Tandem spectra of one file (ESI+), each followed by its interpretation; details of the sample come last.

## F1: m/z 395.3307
57.0702:20[C4H9+] 69.0700:100[C5H9+] 81.0700:11[C6H9+] 83.0855:34[C6H11+] 95.0856:11[C7H11+] 109.1012:10[C8H13+] 125.1326:15[C9H17+] 182.1177:36 183.1206:10 199.1481:8[C15H19+] 211.1482:10[C16H19+] 213.1638:14[C16H21+] 225.1639:8[C17H21+] 251.1794:14[C19H23+] 269.1900:9[C19H25O+] 311.2369:8[C22H31O+] 377.3199:13[C28H41+] 395.3305:30[C28H43O+ precursor]
Interpretation: The ion is C28H43O+. tR 8.8 min.
Possible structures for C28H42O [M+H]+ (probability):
  CC(C)C(C)C=CC(C)C1CC=C2C3=C(CCC21C)C1(C)CCC(O)CC1=CC3 (0.31)
  other (0.69)

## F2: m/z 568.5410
72.0808:2 100.1121:11[C6H14N+] 113.0961:4[C7H13O+] 170.1539:100[C10H20NO+] 171.1573:5 184.1697:3 200.1646:3 210.1489:2 228.1594:4 287.0297:2 342.2273:2 368.3517:3 382.3677:5[C24H48NO2+] 415.1651:2 527.2413:2 550.5308:2 551.5168:3 568.5405:89[C34H70N3O3+ precursor]
Interpretation: Best formula C34H69N3O3 as [M+H]+; not identified further. tR 8.3 min.

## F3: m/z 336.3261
55.0546:26[C4H7+] 57.0702:23[C4H9+] 67.0544:37[C5H7+] 69.0700:56[C5H9+] 81.0699:73[C6H9+] 83.0855:58[C6H11+] 95.0856:80[C7H11+] 97.1012:52[C7H13+] 109.1012:59[C8H13+] 111.1169:21[C8H15+] 121.1012:27[C9H13+] 123.1168:33[C9H15+] 133.1012:17[C10H13+] 135.1170:25[C10H15+] 137.1325:17[C10H17+] 301.2890:37[C22H37+] 319.2994:100[C22H39O+] 336.3260:65[C22H42NO+ precursor]
Interpretation: Likely formula C22H41NO ([M+H]+, ion C22H42NO+). tR 8.8 min.

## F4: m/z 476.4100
69.0700:44[C5H9+] 81.0700:63[C6H9+] 93.0700:37[C7H9+] 95.0856:86[C7H11+] 107.0856:69[C8H11+] 109.1013:84[C8H13+] 119.0857:33[C9H11+] 121.1013:73[C9H13+] 123.1169:100[C9H15+] 133.1013:56[C10H13+] 135.1169:75[C10H15+] 147.1169:33[C11H15+] 149.1326:40[C11H17+] 161.1326:33[C12H17+] 191.1796:74[C14H23+] 257.2265:33[C19H29+] 283.2419:35 309.2791:56[C20H37O2+]
Interpretation: Likely formula C30H50O3 ([M+NH4]+, ion C30H54NO3+). tR 8.7 min.

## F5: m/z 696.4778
100.1121:70[C6H14N+] 101.1154:2 182.1539:2[C11H20NO+] 200.1646:20[C11H22NO2+] 210.1489:100[C12H20NO2+] 211.1522:7 214.1801:8[C12H24NO2+] 224.1645:47[C13H22NO2+] 225.1678:4 228.1594:45[C12H22NO3+] 229.1627:3 242.1750:21[C13H24NO3+] 328.2116:7[C17H30NO5+] 342.2272:11[C18H32NO5+] 455.3112:2[C24H43N2O6+] 469.3267:3[C25H45N2O6+] 569.3795:9[C30H53N2O8+] 696.4790:3[C37H66N3O9+ precursor]
Interpretation: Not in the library, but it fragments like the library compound (CCC(C)C1C(=O)OC(C(C)C)C(=O)N(C)C(C(C)C)C(=O)OC(C(C)C)C(=O)N(C)C(C(C)C)C(=O)OC(CC(C)C)C(=O)N1C) offset by +28.0313 = +C2H4. That gives C37H65N3O9 ([M+H]+). tR 8.3 min.

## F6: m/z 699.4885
89.0597:2 100.1121:36[C6H14N+] 182.1541:2[C11H20NO+] 200.1647:19[C11H22NO2+] 210.1490:100[C12H20NO2+] 211.1524:8 228.1596:47[C12H22NO3+] 229.1629:4 306.2793:6 309.2790:5 310.2824:7 311.2853:4 328.2118:14[C17H30NO5+] 428.2653:2[C22H38NO7+] 455.3117:4[C24H43N2O6+] 555.3637:6[C29H51N2O8+] 682.4626:12[C36H64N3O9+] 683.4659:4
Interpretation: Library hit: Enniatin A; C36H63N3O9; [M+NH4]+; C1(=O)OC(C(C)C)C(=O)N(C)C(C(C)CC)C(=O)OC(C(C)C)C(=O)N(C)C(C(C)CC)C(=O)OC(C(C)C)C(=O)N(C)C1C(C)CC. Regioisomers cannot be ruled out by MS2. tR 8.4 min.

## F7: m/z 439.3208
69.0700:39[C5H9+] 81.0699:100[C6H9+] 83.0856:19[C6H11+] 93.0700:28[C7H9+] 95.0856:82[C7H11+] 107.0856:41[C8H11+] 109.1012:68[C8H13+] 121.1012:63[C9H13+] 123.1169:42[C9H15+] 133.1013:24[C10H13+] 135.1169:39[C10H15+] 137.1326:27[C10H17+] 147.1168:22[C11H15+] 149.1325:56[C11H17+] 163.0755:20[C10H11O2+] 163.1482:23[C12H19+] 181.0497:23 439.3156:49
Interpretation: The ion is C29H43O3+. tR 8.8 min.
Possible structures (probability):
  CC(C)=CCCC(C)=CCCC(C)=CCCC(C)(O)CCC12OC1(C)C(=O)C(C)=C(C)C2=O as [M+H-H2O]+ (0.18)
  CC(C)=CCCC(C)=CCCC(C)=CCCC(C)(O)CCC1=C(C)C(=O)C2(C)OC2(C)C1=O as [M+H-H2O]+ (0.07)
  CC(C)=CCCC(C)=CCCC(C)=CCCC1(C)CCc2c(C=O)c(O)c(C)c(C)c2O1 as [M+H]+ (0.07)
  other (0.68)

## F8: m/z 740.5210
55.0546:1 67.0544:3 69.0700:3 81.0699:5[C6H9+] 83.0856:2 93.0699:2 95.0856:4[C7H11+] 97.1012:1 98.0600:1 107.0855:1 109.1013:2 121.1012:1 306.2791:100[C20H36NO+] 307.2824:13 309.2784:5[C20H37O2+] 337.2737:26[C21H37O3+] 338.2772:4 599.5003:2
Interpretation: [M+H]+ of C41H74NO8P: LNAPE 18:2/N-18:2, CCCCCC=CCC=CCCCCCCCC(=O)NCCOP(=O)(O)OCC(O)COC(=O)CCCCCCCC=CCC=CCCCCC, or an isomer much like it. tR 8.6 min.
Possible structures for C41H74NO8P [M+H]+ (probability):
  LNAPE 18:2/N-18:2, CCCCCC=CCC=CCCCCCCCC(=O)NCCOP(=O)(O)OCC(O)COC(=O)CCCCCCCC=CCC=CCCCCC (0.36)
  other (0.64)

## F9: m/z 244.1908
55.0546:18[C4H7+] 57.0702:11[C4H9+] 67.0544:16[C5H7+] 69.0700:28[C5H9+] 81.0700:51[C6H9+] 83.0856:70[C6H11+] 93.0700:14[C7H9+] 95.0856:28[C7H11+] 97.0649:13[C6H9O+] 97.1013:63[C7H13+] 107.0856:26[C8H11+] 111.0805:15[C7H11O+] 121.1013:31[C9H13+] 163.1482:100[C12H19+] 181.1588:89[C12H21O+] 198.1855:13[C12H24NO+] 226.1803:22[C13H24NO2+] 244.1910:24[C13H26NO3+ precursor]
Interpretation: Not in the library, but it fragments like Brassylic acid (O=C(O)CCCCCCCCCCCC(=O)O) offset by -0.9840 = +HN -O. Likely C13H25NO3, observed as [M+H]+. Most simply O replaced by NH (such as acid to amide), position undetermined. The link is tentative. tR 8.4 min.

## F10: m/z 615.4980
67.0544:40[C5H7+] 69.0700:23[C5H9+] 79.0543:15[C6H7+] 81.0700:55[C6H9+] 83.0856:16[C6H11+] 93.0700:26[C7H9+] 95.0856:49[C7H11+] 107.0856:24[C8H11+] 109.1013:29[C8H13+] 119.0855:16[C9H11+] 121.1012:26[C9H13+] 133.1012:17[C10H13+] 135.1169:21[C10H15+] 149.1325:15[C11H17+] 261.2218:14[C18H29O+] 335.2576:21[C21H35O3+] 337.2743:18[C21H37O3+] 615.5030:100[C39H67O5+ precursor]
Interpretation: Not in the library, but it fragments like DG 36:6 offset by +2.0157 = +H2. Likely C39H66O5, observed as [M+H]+. Most simply two more hydrogens (a reduced form), position undetermined. The link is tentative. tR 8.7 min.

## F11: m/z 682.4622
98.0965:1[C6H12N+] 100.1121:50[C6H14N+] 101.1154:2 182.1540:2[C11H20NO+] 200.1646:23[C11H22NO2+] 201.1679:2 210.1489:100[C12H20NO2+] 211.1523:7 228.1594:48[C12H22NO3+] 229.1628:4 328.2116:13[C17H30NO5+] 329.2151:2 428.2640:2[C22H38NO7+] 455.3116:4[C24H43N2O6+] 555.3635:6[C29H51N2O8+] 556.3665:1 682.4630:2[C36H64N3O9+ precursor]
Interpretation: [M+H]+, C36H63N3O9, CCC(C)C1C(=O)OC(C(C)C)C(=O)N(C)C(C(C)CC)C(=O)OC(C(C)C)C(=O)N(C)C(C(C)CC)C(=O)OC(C(C)C)C(=O)N1C, Enniatin A [level 2] No standard was run, so an isomer is possible. tR 8.3 min.

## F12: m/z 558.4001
67.0544:40[C5H7+] 69.0700:35[C5H9+] 81.0700:64[C6H9+] 83.0855:23[C6H11+] 95.0855:100[C7H11+] 107.0856:30[C8H11+] 109.1012:46[C8H13+] 119.0857:26[C9H11+] 121.1012:28[C9H13+] 123.1167:27[C9H15+] 133.1012:27[C10H13+] 136.0618:40 181.0500:53[C9H9O4+] 207.0654:38[C11H11O4+] 253.0713:88[C12H13O6+] 263.1277:43[C15H19O4+] 309.1338:58 439.2679:53
Interpretation: Likely formula C30H52O8 ([M+NH4]+, ion C30H56NO8+). Likely class: Carboxylic acids and derivatives. tR 8.7 min.

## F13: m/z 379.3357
57.0702:20[C4H9+] 67.0544:12[C5H7+] 69.0700:100[C5H9+] 81.0699:23[C6H9+] 83.0855:32[C6H11+] 95.0856:17[C7H11+] 107.0856:10[C8H11+] 109.1012:14[C8H13+] 121.1012:10[C9H13+] 123.1169:9[C9H15+] 125.1325:18[C9H17+] 133.1012:9[C10H13+] 145.1012:19[C11H13+] 147.1169:9[C11H15+] 159.1169:19[C12H15+] 199.1481:8[C15H19+] 253.1949:13[C19H25+] 379.3367:25[C28H43+ precursor]
Interpretation: The ion is C28H43+. Likely class: Steroids and steroid derivatives. tR 8.2 min.
Possible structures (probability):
  Ergosterol, CC(C)C(C)C=CC(C)C1CCC2C3=CC=C4CC(O)CCC4(C)C3CCC21C as [M+H-H2O]+ (0.26)
  CC(C)C(C)C=CC(C)C1CCC2C3C(O)C=C4CC(O)CCC4(C)C3CCC12C as [M+H-2H2O]+ (0.08)
  CC1=C(C=CC2=CCCC3(C)C2CCC3C(C)C=CC(C)C(C)C)CC(O)CC1 as [M+H-H2O]+ (0.04)
  ergosta-7,22-diene-3beta,6beta-diol, CC(C)C(C)C=CC(C)C1CCC2C3=CC(O)C4CC(O)CCC4(C)C3CCC21C as [M+H-2H2O]+ (0.03)
  other (0.59)

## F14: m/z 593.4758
67.0544:56[C5H7+] 69.0700:18[C5H9+] 81.0700:86[C6H9+] 83.0856:15[C6H11+] 95.0856:78[C7H11+] 107.0857:14[C8H11+] 109.1013:49[C8H13+] 114.0549:15 121.1012:17[C9H13+] 123.1169:38[C9H15+] 137.1324:18[C10H17+] 194.1178:26 261.2217:19[C18H29O+] 279.2320:100[C18H31O2+] 309.2786:22[C20H37O2+] 310.2820:16 453.3074:14 481.3011:13
Interpretation: The ion is C36H65O6+. tR 8.9 min.

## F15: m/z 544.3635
81.0700:5[C6H9+] 83.0854:4[C6H11+] 85.0648:7[C5H9O+] 91.0543:8[C7H7+] 109.0648:5[C7H9O+] 111.0804:5[C7H11O+] 120.0577:9 125.0961:5[C8H13O+] 127.0754:11[C7H11O2+] 133.1013:100[C10H13+] 134.1046:4 147.0805:4[C10H11O+] 149.0963:6[C10H13O+] 153.0910:16[C9H13O2+] 171.1015:10[C9H15O3+] 213.1487:9[C12H21O3+] 227.1281:6[C12H19O4+] 231.1592:5[C12H23O4+]
Interpretation: Best ion formula, uncertain: C32H50NO6+. tR 8.7 min.

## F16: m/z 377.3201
57.0702:20[C4H9+] 69.0700:89[C5H9+] 81.0700:17[C6H9+] 83.0856:28[C6H11+] 95.0856:9[C7H11+] 109.1012:9[C8H13+] 125.1325:12[C9H17+] 155.0856:9[C12H11+] 157.1012:30[C12H13+] 159.1168:19[C12H15+] 171.1168:7[C13H15+] 183.1171:8[C14H15+] 197.1326:8[C15H17+] 211.1484:9[C16H19+] 251.1795:18[C19H23+] 253.1951:9[C19H25+] 293.2265:11[C22H29+] 377.3203:100[C28H41+ precursor]
Interpretation: The ion is C28H41+. tR 8.9 min.

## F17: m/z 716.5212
57.0702:4[C4H9+] 67.0544:2 69.0700:2 71.0856:4 81.0699:3 83.0855:2 85.1012:2 95.0856:4[C7H11+] 97.1012:1 109.1012:2 282.2792:19[C18H36NO+] 283.2828:2 306.2791:100[C20H36NO+] 307.2824:13 313.2736:32[C19H37O3+] 314.2770:4 337.2734:5[C21H37O3+] 575.5032:2
Interpretation: The ion is C39H75NO8P+. tR 8.4 min.

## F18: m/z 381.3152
57.0702:11[C4H9+] 69.0700:12[C5H9+] 83.0855:11[C6H11+] 97.1012:13[C7H13+] 111.1169:11[C8H15+] 183.1169:11[C14H15+] 195.1169:35[C15H15+] 199.1118:11[C14H15O+] 201.1275:16[C14H17O+] 209.1325:17[C16H17+] 213.1274:54[C15H17O+] 223.1481:14[C17H19+] 227.1431:23[C16H19O+] 237.1638:19[C18H21+] 241.1588:10[C17H21O+] 363.3045:100[C27H39+] 364.3079:18 381.3149:31[C27H41O+ precursor]
Interpretation: The ion is C27H41O+. tR 8.5 min.

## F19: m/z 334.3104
67.0544:52[C5H7+] 69.0700:19[C5H9+] 81.0699:85[C6H9+] 83.0855:17[C6H11+] 93.0699:19[C7H9+] 95.0856:100[C7H11+] 107.0856:19[C8H11+] 109.1012:75[C8H13+] 121.1012:33[C9H13+] 123.1169:48[C9H15+] 135.1169:30[C10H15+] 137.1326:22[C10H17+] 149.1326:21[C11H17+] 230.8742:20 270.8693:22 288.8799:23 317.2838:98[C22H37O+] 334.3103:71[C22H40NO+ precursor]
Interpretation: The ion is C22H40NO+. tR 8.4 min.

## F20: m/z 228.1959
55.0546:14[C4H7+] 67.0544:24[C5H7+] 69.0700:21[C5H9+] 81.0699:43[C6H9+] 83.0855:47[C6H11+] 93.0699:12[C7H9+] 95.0855:100[C7H11+] 97.1012:33[C7H13+] 109.1012:70[C8H13+] 111.0805:13[C7H11O+] 119.0856:17[C9H11+] 133.1012:21[C10H13+] 147.1167:12[C11H15+] 151.1481:13[C11H19+] 175.1482:84[C13H19+] 193.1588:43[C13H21O+] 211.1694:15[C13H23O2+] 228.1958:24[C13H26NO2+ precursor]
Interpretation: The ion is C13H26NO2+. tR 8.3 min.

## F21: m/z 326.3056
57.0702:4 62.0603:5[C2H8NO+] 69.0700:1 74.0601:1 81.0699:1 83.0856:1 85.1013:1 88.0757:24[C4H10NO+] 95.0856:1 102.0915:4 116.1070:1 284.2948:100[C18H38NO+] 285.2982:36 286.3014:2 326.3046:15[C20H40NO2+ precursor]
Interpretation: The ion is C20H40NO2+. tR 8.5 min.

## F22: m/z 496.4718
57.0703:5[C4H9+] 62.0603:19[C2H8NO+] 81.0700:5[C6H9+] 83.0856:3[C6H11+] 84.0809:3[C5H10N+] 85.0648:7[C5H9O+] 95.0857:3[C7H11+] 102.0915:15[C5H12NO+] 123.1169:5[C9H15+] 177.1639:2 259.2421:9[C19H31+] 339.3257:39[C22H43O2+] 340.3285:5 356.3524:8[C22H46NO2+] 396.3836:64[C25H50NO2+] 397.3865:8 456.1698:4 496.4726:100[C31H62NO3+ precursor]
Interpretation: Likely formula C31H61NO3 ([M+H]+, ion C31H62NO3+). tR 8.7 min.
Possible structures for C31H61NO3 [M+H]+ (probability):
  CCCCCCCCCCCCCCCCCCCC(=O)OCCN1C(C)(C)CC(O)CC1(C)C (in silico) (0.15)
  other (0.85)

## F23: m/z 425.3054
57.0702:19[C4H9+] 69.0700:100[C5H9+] 81.0700:17[C6H9+] 83.0856:29[C6H11+] 95.0856:22[C7H11+] 107.0856:15[C8H11+] 109.1013:22[C8H13+] 119.0857:10[C9H11+] 121.1013:18[C9H13+] 123.1169:14[C9H15+] 133.1013:10[C10H13+] 135.1169:16[C10H15+] 147.1170:13[C11H15+] 149.1326:15[C11H17+] 255.1745:13 283.1696:11 407.2956:13[C28H39O2+] 425.3078:29[C28H41O3+ precursor]
Interpretation: Level 3: related to the [M+H]+ ion of Ergosterol peroxide, CC(C)C(C)C=CC(C)C1CCC2C1(C)CCC1C23C=CC2(CC(O)CCC12C)OO3, with -H4 (-4.0313 Da). So [M+H]+ of C28H40O3. The formula is firmer than the structure. tR 8.6 min.

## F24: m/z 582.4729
57.0702:3 62.0603:4 81.0699:11[C6H9+] 84.0808:6[C5H10N+] 87.0441:2 95.0855:3 102.0914:30[C5H12NO+] 115.0390:7[C5H7O3+] 123.1168:32[C9H15+] 128.1069:2 184.1697:9[C11H22NO+] 311.2943:44[C20H39O2+] 312.2977:4 328.3211:2 368.3520:100[C23H46NO2+] 369.3552:12 394.3675:4[C25H48NO2+] 582.4733:44[C34H64NO6+ precursor]
Interpretation: The ion is C34H64NO6+. tR 8.6 min.

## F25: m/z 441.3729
69.0700:38[C5H9+] 81.0699:58[C6H9+] 95.0855:82[C7H11+] 107.0856:62[C8H11+] 109.1012:100[C8H13+] 119.0855:36[C9H11+] 121.1012:62[C9H13+] 123.1169:46[C9H15+] 133.1012:35[C10H13+] 135.1169:57[C10H15+] 147.1168:37[C11H15+] 149.1326:52[C11H17+] 161.1326:36[C12H17+] 163.1481:36[C12H19+] 175.1482:37[C13H19+] 201.1639:50[C15H21+] 423.3620:41[C30H47O+] 441.3723:52[C30H49O2+ precursor]
Interpretation: The ion is C30H49O2+. tR 8.3 min.
Possible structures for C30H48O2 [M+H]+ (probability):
  allobetulone, CC1(C)CCC23CCC4(C)C(CCC5C6(C)CCC(=O)C(C)(C)C6CCC54C)C2C1OC3 (0.08)
  Betulinaldehyde, C=C(C)C1CCC2(C=O)CCC3(C)C(CCC4C5(C)CCC(O)C(C)(C)C5CCC43C)C12 (0.04)
  CC1(C)CCC23CCC4(C)C(CCC5C6(C)C(=O)CCC(C)(C)C6CCC54C)C2C1OC3 (0.04)
  C=C(C=O)C1CCC2(C)CCC3(C)C(CCC4C5(C)CCC(O)C(C)(C)C5CCC43C)C12 (0.03)
  other (0.81)

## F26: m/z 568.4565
57.0702:2 62.0603:4[C2H8NO+] 81.0699:13[C6H9+] 84.0808:6[C5H10N+] 95.0856:3 102.0914:29[C5H12NO+] 123.1168:39[C9H15+] 128.1070:2 184.1698:2 287.0296:2 311.2943:43[C20H39O2+] 312.2979:4 328.3210:3 368.3520:100[C23H46NO2+] 369.3553:13 394.3674:4[C25H48NO2+] 415.1647:3 568.4570:61[C33H62NO6+ precursor]
Interpretation: Likely formula C33H61NO6 ([M+H]+, ion C33H62NO6+). tR 8.2 min.
Possible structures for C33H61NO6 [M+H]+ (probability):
  CCCCCCCCCCCCCCCCCC(=O)OCCN1C(C)(C)CC(OC(=O)CCC(=O)O)CC1(C)C (in silico) (0.22)
  other (0.78)

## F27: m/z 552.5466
57.0702:3 71.0857:3 72.0809:3 81.0699:1 83.0854:1 85.1012:2 95.0855:2 112.1122:1 113.0961:4 170.1540:90[C10H20NO+] 171.1574:5 184.1696:8[C11H22NO+] 241.2281:2 366.3728:8[C24H48NO+] 440.4566:1 534.5361:2 535.5217:3 552.5478:100[C34H70N3O2+ precursor]
Interpretation: Likely formula C34H69N3O2 ([M+H]+, ion C34H70N3O2+). tR 8.9 min.
Possible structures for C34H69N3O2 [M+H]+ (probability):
  CCCCCCCCCCCCCCCCCCCC(=O)NCCCCNCCCNC(=O)CCCCCC (in silico) (0.12)
  other (0.88)

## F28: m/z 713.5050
100.1121:49[C6H14N+] 200.1646:16[C11H22NO2+] 210.1488:100[C12H20NO2+] 211.1523:7 214.1801:7[C12H24NO2+] 224.1645:44[C13H22NO2+] 225.1679:3 228.1594:43[C12H22NO3+] 229.1628:3 242.1750:20[C13H24NO3+] 283.2631:6 328.2116:7[C17H30NO5+] 342.2273:9 455.3114:2[C24H43N2O6+] 469.3274:3[C25H45N2O6+] 569.3794:7[C30H53N2O8+] 696.4782:15[C37H66N3O9+] 697.4817:3
Interpretation: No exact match. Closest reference: a known compound, CCC(C)C1C(=O)OC(C(C)C)C(=O)N(C)C(C(C)C)C(=O)OC(C(C)C)C(=O)N(C)C(C(C)C)C(=O)OC(CC(C)C)C(=O)N1C ([M+NH4]+ 685.4746), shifted by +28.0313 (+C2H4). That gives C37H65N3O9 ([M+NH4]+). The link is tentative. tR 8.3 min.

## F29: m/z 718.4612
95.0856:2[C7H11+] 210.1488:2[C12H20NO2+] 232.1308:3[C12H19NNaO2+] 246.1463:2[C13H21NNaO2+] 282.2791:4[C18H36NO+] 283.2829:2 306.2790:9[C20H36NO+] 307.2824:9 308.2943:7[C20H38NO+] 313.2735:5[C19H37O3+] 314.2770:3 350.1935:7 364.2093:15 365.2130:2 577.5182:3 591.3616:7[C30H52N2NaO8+] 592.3632:1 718.4600:100[C37H65N3NaO9+ precursor]
Interpretation: Likely formula C37H65N3O9 ([M+Na]+, ion C37H65N3NaO9+). tR 8.3 min.

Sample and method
Sample origin: Alternaria
Mass spectrometer: Q Exactive
Preparation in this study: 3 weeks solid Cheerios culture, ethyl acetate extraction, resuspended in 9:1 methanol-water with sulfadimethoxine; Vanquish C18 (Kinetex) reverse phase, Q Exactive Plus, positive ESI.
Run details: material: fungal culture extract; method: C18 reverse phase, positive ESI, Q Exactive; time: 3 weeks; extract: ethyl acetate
Study: Chemical and Genetic Fungal Diversity
Keywords: LCMS, ALTERNARIA
